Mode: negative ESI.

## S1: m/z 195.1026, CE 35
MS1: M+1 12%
41.003[5] C2HO-,69.034[10] C4H5O-
104.928[14],107.050[11] C7H7O-
116.995[8],128.995[5]
130.992[12],135.081[10] C9H11O-
151.112[100] C10H15O-,195.102[47] C11H15O3- (precursor)
Interpretation: Composition C11H15O3-; not identified further. Confidence 0.98. Retention 8.3 min.

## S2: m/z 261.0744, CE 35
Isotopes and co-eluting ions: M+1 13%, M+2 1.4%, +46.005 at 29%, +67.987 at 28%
92.995[4] C3H2NaO2-,102.933[8]
104.995[4] C4H2NaO2-,122.073[71] C8H10O-•
123.081[59] C8H11O-,145.063[10] C8H10NaO-
154.992[15],163.073[100] C8H12NaO2-
217.084[77] C11H14NaO3-,261.073[8] C12H14NaO5- (precursor)
Interpretation: Likely formula C12H16O5 ([M+Na-2H]-, ion C12H14NaO5-). This ion alone may not settle the call. Confidence 0.93. Retention 8.4 min.

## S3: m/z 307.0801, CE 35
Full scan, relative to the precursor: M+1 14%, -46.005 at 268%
92.995[34] C3H2NaO2-,94.994[34]
116.995[22],123.081[53] C8H11O-
151.112[36] C10H15O-,163.073[89] C8H12NaO2-
195.102[46] C11H15O3-,217.084[100] C11H14NaO3-
239.091[23] C12H15O5-,261.073[48] C12H14NaO5-
Interpretation: Composition C13H16NaO7-; not identified further. This ion alone may not settle the call. Confidence 0.98. Retention 8.4 min.

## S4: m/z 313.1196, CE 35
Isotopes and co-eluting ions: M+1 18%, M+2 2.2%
122.060[32] C7H8NO-,124.040[11] C6H6NO2-
134.060[38] C8H8NO-,148.076[22] C9H10NO-
159.056[12] C9H7N2O-,241.097[14] C14H13N2O2-
251.118[12] C16H15N2O-,254.105[100] C15H14N2O2-•
269.128[21] C16H17N2O2-,313.118[43] C17H17N2O4- (precursor)
Interpretation: Likely formula C17H18N2O4 ([M-H]-, ion C17H17N2O4-). Confidence 0.86. Retention 8.4 min.
Chance of each structure for C17H18N2O4 [M-H]-: 11% C=CC1=C(C)C(=O)NC1=Cc1[nH]c(C=O)c(CCC(=O)O)c1C; 9% C=CC1=C(C)C(=Cc2[nH]c(C=O)c(CCC(=O)O)c2C)NC1=O; 80% other

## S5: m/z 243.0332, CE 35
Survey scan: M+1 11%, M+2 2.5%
44.998[4] CHO2-,79.957[73]
80.965[4],116.995[5]
118.966[3],128.996[4]
146.960[5],148.052[100] C9H8O2-•
163.076[32] C10H11O2-,243.032[6] C10H11O5S- (precursor)
Interpretation: Likely formula C10H12O5S ([M-H]-, ion C10H11O5S-). Confidence 0.99. Retention 8.4 min.
Chance of each structure for C10H12O5S [M-H]-: 23% eugenol sulfate, C=CCc1ccc(OS(=O)(=O)O)c(OC)c1; 77% other

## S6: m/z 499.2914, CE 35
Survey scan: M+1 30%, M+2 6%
59.013[25] C2H3O2-,71.013[47] C3H3O2-
72.993[19] C2HO3-,75.008[100] C2H3O3-
85.029[69] C4H5O2-,87.008[25] C3H3O3-
95.013[7] C5H3O2-,99.008[7] C4H3O3-
113.024[65] C5H5O3-,499.290[63] C26H43O9- (precursor)
Interpretation: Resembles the [M-H]- spectrum of a known compound (CC(=O)OC(COC1OC(CO)C(O)C(O)C1O)C1(C)C=C2CCC3C(C)(C)C(O)CCC3(C)C2CC1, m/z 525.3069); the precursor differs by -C2H2. 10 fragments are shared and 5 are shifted. That gives C26H44O9 ([M-H]-). The formula is firmer than the structure. Retention 8.5 min.

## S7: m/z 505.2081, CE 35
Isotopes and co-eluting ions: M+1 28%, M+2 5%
59.013[8] C2H3O2-,71.013[9] C3H3O2-
75.008[15] C2H3O3-,85.029[13] C4H5O2-
87.008[10] C3H3O3-,97.029[6] C5H5O2-
113.024[21] C5H5O3-,285.185[100] C19H25O2-
461.217[7] C25H33O8-,505.206[13] C26H33O10- (precursor)
Interpretation: Likely formula C26H34O10 ([M-H]-, ion C26H33O10-). Confidence 0.89. Retention 8.7 min.

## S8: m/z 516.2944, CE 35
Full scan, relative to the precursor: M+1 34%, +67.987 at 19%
74.024[100] C2H4NO2-,112.985[7] C2H2NaO4-
116.928[2],386.305[4]
448.306[49],449.309[4]
452.278[3],470.286[5] C26H41NNaO5-
516.293[18] C27H43NNaO7- (precursor)
Interpretation: Composition C27H43NNaO7-; not identified further. This ion alone may not settle the call. Confidence 0.97. Retention 8.8 min.

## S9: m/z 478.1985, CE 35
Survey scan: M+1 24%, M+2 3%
122.060[13] C7H8NO-,136.076[17] C8H10NO-
148.076[44] C9H10NO-,152.071[19] C8H10NO2-
180.066[84] C9H10NO3-,213.102[27] C13H13N2O-
241.134[47] C15H17N2O-,253.134[71] C16H17N2O-
285.123[100] C16H17N2O3-,478.197[28] C26H28N3O6- (precursor)
Interpretation: Likely formula C26H29N3O6 ([M-H]-, ion C26H28N3O6-). Class: Tetrapyrroles and derivatives. Confidence 1.00. Retention 8.9 min.
Chance of each structure for C26H29N3O6 [M-H]-: 11% C=CC1=C(C)C(=Cc2[nH]c(Cc3[nH]c(C=O)c(C)c3CCC(=O)O)c(CCC(=O)O)c2C)NC1=O; 8% C=CC1=C(C)C(=O)NC1=Cc1[nH]c(Cc2[nH]c(C=O)c(C)c2CCC(=O)O)c(CCC(=O)O)c1C; 81% other

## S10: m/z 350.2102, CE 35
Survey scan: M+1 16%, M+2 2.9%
78.959[100] O3P-,96.969[2]
178.992[4],206.987[3]
226.993[3],350.209[6] C16H33NO5P- (precursor)
Interpretation: Likely formula C16H34NO5P ([M-H]-, ion C16H33NO5P-). Class: Organic phosphoric acids and derivatives. Confidence 0.98. Retention 8.9 min.

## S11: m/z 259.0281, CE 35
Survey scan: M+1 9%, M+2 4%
92.026[56] C6H4O-•,92.995[3]
93.034[21] C6H5O-,102.948[6]
136.016[16] C7H4O3-•,137.024[15] C7H5O3-
154.992[5],179.071[100] C10H11O3-
190.992[3],259.027[5] C10H11O6S- (precursor)
Interpretation: Likely formula C10H12O6S ([M-H]-, ion C10H11O6S-). Class: Benzene and substituted derivatives. Confidence 0.97. Retention 9.0 min.
Chance of each structure for C10H12O6S [M-H]-: 50% propyl 4-hydroxybenzoate sulfate, CCCOC(=O)c1ccc(OS(=O)(=O)O)cc1; 50% other

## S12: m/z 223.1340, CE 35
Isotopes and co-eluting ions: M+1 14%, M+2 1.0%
68.995[6],92.995[16]
97.065[7] C6H9O-,107.050[17] C7H7O-
116.995[43],154.992[12]
163.112[8] C11H15O-,179.143[100] C12H19O-
182.987[9],223.133[69] C13H19O3- (precursor)
Interpretation: Likely formula C13H20O3 ([M-H]-, ion C13H19O3-). Confidence 0.98. Retention 9.0 min.

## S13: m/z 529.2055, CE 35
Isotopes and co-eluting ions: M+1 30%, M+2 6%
71.013[8] C3H3O2-,87.008[43] C3H3O3-
113.024[5] C5H5O3-,159.029[51] C6H7O5-
285.185[6] C19H25O2-,286.192[16] C19H26O2-•
287.200[100] C19H27O2-,309.183[8] C19H26NaO2-
485.214[12] C25H34NaO8-,529.204[34] C26H34NaO10- (precursor)
Interpretation: Likely formula C26H36O10 ([M+Na-2H]-, ion C26H34NaO10-). This ion alone may not settle the call. Confidence 0.92. Retention 9.0 min.

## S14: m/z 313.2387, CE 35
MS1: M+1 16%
58.006[11],59.013[11] C2H3O2-
99.081[73] C6H11O-,116.995[15]
127.076[10] C7H11O2-,129.091[68] C7H13O2-
182.987[11],183.138[100] C11H19O2-
185.007[12],313.237[96] C18H33O4- (precursor)
Interpretation: Composition C18H33O4-; not identified further. Class: Fatty Acyls. Confidence 1.00. Retention 9.2 min.

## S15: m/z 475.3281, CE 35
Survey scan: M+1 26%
57.034[19] C3H5O-,59.013[10] C2H3O2-
71.013[15] C3H3O2-,72.993[11] C2HO3-
75.008[100] C2H3O3-,85.029[88] C4H5O2-
87.008[10] C3H3O3-,95.013[11] C5H3O2-
113.024[61] C5H5O3-,475.327[69] C25H47O8- (precursor)
Interpretation: Composition C25H47O8-; not identified further. Confidence 0.96. Retention 9.3 min.

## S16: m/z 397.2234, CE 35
59.013[29] C2H3O2-,71.013[41] C3H3O2-
75.008[100] C2H3O3-,85.029[61] C4H5O2-
87.008[26] C3H3O3-,96.960[26]
102.933[42],113.024[44] C5H5O3-
147.920[32],397.222[25] C21H33O7- (precursor)
Interpretation: Likely formula C21H34O7 ([M-H]-, ion C21H33O7-). Confidence 0.94. Retention 9.4 min.
Chance of each structure for C21H34O7 [M-H]-: 16% CC1=CC(OC2OC(C(=O)O)C(O)C(O)C2O)C2C(C)CCC(C(C)C)C2C1; 8% CC(C)=CCCC(C)=CCCC(C)=CCOC1OC(C(=O)O)C(O)C(O)C1O; 76% other

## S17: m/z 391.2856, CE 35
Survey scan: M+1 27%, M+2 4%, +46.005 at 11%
69.034[2] C4H5O-,216.988[2]
266.985[3],327.268[5] C23H35O-
329.284[2] C23H37O-,343.263[3] C23H35O2-
345.278[14] C23H37O2-,347.294[3] C23H39O2-
355.263[2] C24H35O2-,391.284[100] C24H39O4- (precursor)
Interpretation: Composition C24H39O4-; not identified further. Class: Steroids and steroid derivatives. Confidence 1.00. Retention 9.5 min.

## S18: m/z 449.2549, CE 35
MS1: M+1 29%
57.034[18] C3H5O-,59.013[8] C2H3O2-
71.013[10] C3H3O2-,72.993[8] C2HO3-
75.008[100] C2H3O3-,85.029[70] C4H5O2-
95.013[15] C5H3O2-,113.024[47] C5H5O3-
253.217[8] C16H29O2-,449.254[69] C25H37O7- (precursor)
Interpretation: Likely formula C25H38O7 ([M-H]-, ion C25H37O7-). Confidence 0.95. Retention 9.7 min.
Chance of each structure for C25H38O7 [M-H]-: 22% CC12C=CCC1C1CCC3CC(OC4OC(C(=O)O)C(O)C(O)C4O)CCC3(C)C1CC2; 78% other

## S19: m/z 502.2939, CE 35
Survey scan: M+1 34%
78.959[9] O3P-,152.995[4]
168.042[4] C4H11NO4P-,224.068[14] C7H15NO5P-
227.201[3],242.079[3]
277.216[100] C18H29O2-,278.219[5]
305.238[3],502.292[7] C25H45NO7P- (precursor)
Interpretation: Composition C25H45NO7P-; not identified further. Class: Glycerophospholipids. Confidence 0.99. Retention 9.8 min.

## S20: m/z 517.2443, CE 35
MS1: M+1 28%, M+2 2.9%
85.029[6] C4H5O2-,106.042[4]
113.024[11] C5H5O3-,119.050[4] C8H7O-
279.232[9] C18H31O2-,295.206[5] C21H27O-
297.221[61] C21H29O-,341.211[100] C22H29O3-
342.214[5],517.243[3] C28H37O9- (precursor)
Interpretation: Likely formula C28H38O9 ([M-H]-, ion C28H37O9-). Confidence 0.98. Retention 10.0 min.

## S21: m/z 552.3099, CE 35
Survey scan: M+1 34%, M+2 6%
78.959[47] O3P-,152.995[12] C3H6O5P-
168.042[24] C4H11NO4P-,224.068[65] C7H15NO5P-
229.195[10] C17H25-,242.079[16] C7H17NO6P-
283.242[52] C21H31-,327.232[100] C22H31O2-
492.344[11],552.308[28] C29H47NO7P- (precursor)
Interpretation: Composition C29H47NO7P-; not identified further. Confidence 0.97. Retention 10.0 min.

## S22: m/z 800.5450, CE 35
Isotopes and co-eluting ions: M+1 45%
78.959[7] O3P-,168.042[9] C4H11NO4P-
224.069[5] C7H15NO5P-,227.201[3]
253.216[40] C16H29O2-,255.232[44] C16H31O2-
277.216[90] C18H29O2-,279.231[100] C18H31O2-
305.248[7] C20H33O2-,740.521[22] C41H75NO8P-
Interpretation: PC 34:3, C42H78NO8P, [M+HCOO]-; phosphatidylcholine by its class-specific fragments. Retention 10.1 min.

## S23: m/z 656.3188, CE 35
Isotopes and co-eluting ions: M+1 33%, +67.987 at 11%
112.985[100] C2H2NaO4-
Interpretation: Composition C30H52NNaO11P-; not identified further. This ion alone may not settle the call. Confidence 0.98. Retention 10.2 min.

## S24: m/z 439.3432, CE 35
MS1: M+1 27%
113.097[17] C7H13O-,141.091[20] C8H13O2-
159.102[35] C8H15O3-,169.159[34] C11H21O-
179.143[8] C12H19O-,197.154[22] C12H21O2-
215.164[100] C12H23O3-,279.232[10] C18H31O2-
297.242[26] C18H33O3-,439.342[47] C26H47O5- (precursor)
Interpretation: Likely formula C26H48O5 ([M-H]-, ion C26H47O5-). Confidence 0.98. Retention 11.0 min.

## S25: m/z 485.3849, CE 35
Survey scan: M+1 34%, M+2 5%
127.112[2],141.128[3]
169.123[24] C10H17O2-,171.102[4]
279.232[3],297.242[9] C18H33O3-
313.237[8] C18H33O4-,315.253[100] C18H35O4-
316.256[4],485.383[13] C28H53O6- (precursor)
Interpretation: Composition C28H53O6-; not identified further. Class: Fatty Acyls. Confidence 1.00. Retention 11.1 min.

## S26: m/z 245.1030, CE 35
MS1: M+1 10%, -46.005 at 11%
57.034[6] C3H5O-,59.013[26] C2H3O2-
68.995[5],87.008[100] C3H3O3-
97.065[11] C6H9O-,99.045[6] C5H7O2-
128.995[5],143.071[4] C7H11O3-
183.102[4],185.081[4] C9H13O4-
Interpretation: Composition C11H17O6-; not identified further. Confidence 1.00. Retention 11.1 min.

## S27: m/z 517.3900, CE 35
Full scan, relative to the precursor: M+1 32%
59.013[6] C2H3O2-,115.040[4] C5H7O3-
223.133[18] C13H19O3-,355.299[4] C25H39O-
387.289[8] C25H39O3-,437.378[6]
455.389[5],481.368[9]
499.378[12] C32H51O4-,517.389[100] C32H53O5- (precursor)
Interpretation: Likely formula C32H54O5 ([M-H]-, ion C32H53O5-). Confidence 0.96. Retention 11.1 min.

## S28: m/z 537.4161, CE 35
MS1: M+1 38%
83.050[4] C5H7O-,115.039[8] C5H7O3-
279.232[3] C18H31O2-,315.268[7] C22H35O-
333.279[22] C22H37O2-,475.414[12] C31H55O3-
493.425[4] C31H57O4-,501.394[4] C32H53O4-
519.404[18] C32H55O5-,537.414[100] C32H57O6- (precursor)
Interpretation: Likely formula C32H58O6 ([M-H]-, ion C32H57O6-). Class: Fatty Acyls. Confidence 0.94. Retention 11.2 min.

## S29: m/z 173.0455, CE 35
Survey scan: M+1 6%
41.003[34] C2HO-,43.018[22] C2H3O-
57.034[98] C3H5O-,83.050[48] C5H7O-
85.029[47] C4H5O2-,87.008[100] C3H3O3-
104.995[16],111.045[45] C6H7O2-
129.055[28] C6H9O3-,173.045[19] C7H9O5- (precursor)
Interpretation: Composition C7H9O5-; not identified further. Confidence 1.00. Retention 11.4 min.

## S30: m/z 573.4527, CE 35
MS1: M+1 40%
171.102[11] C9H15O3-,195.138[6] C12H19O2-
205.123[7] C13H17O2-,223.133[43] C13H19O3-
277.216[6] C18H29O2-,279.232[36] C18H31O2-
293.212[16] C18H29O3-,389.341[8] C26H45O2-
555.441[11],573.451[100] C36H61O5- (precursor)
Interpretation: Composition C36H61O5-; not identified further. Confidence 0.91. Retention 11.8 min.

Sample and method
Sample origin: Homo sapiens
Instrument: Thermo Orbitrap Fusion Lumos Tribrid
Method: reversed-phase negative
Material: bone marrow serum
Clinical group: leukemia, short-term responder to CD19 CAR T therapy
Time: day 28 after CAR T infusion
Treatment: CD19 CAR T cell therapy
Run details: outcome: Short term responders
Study: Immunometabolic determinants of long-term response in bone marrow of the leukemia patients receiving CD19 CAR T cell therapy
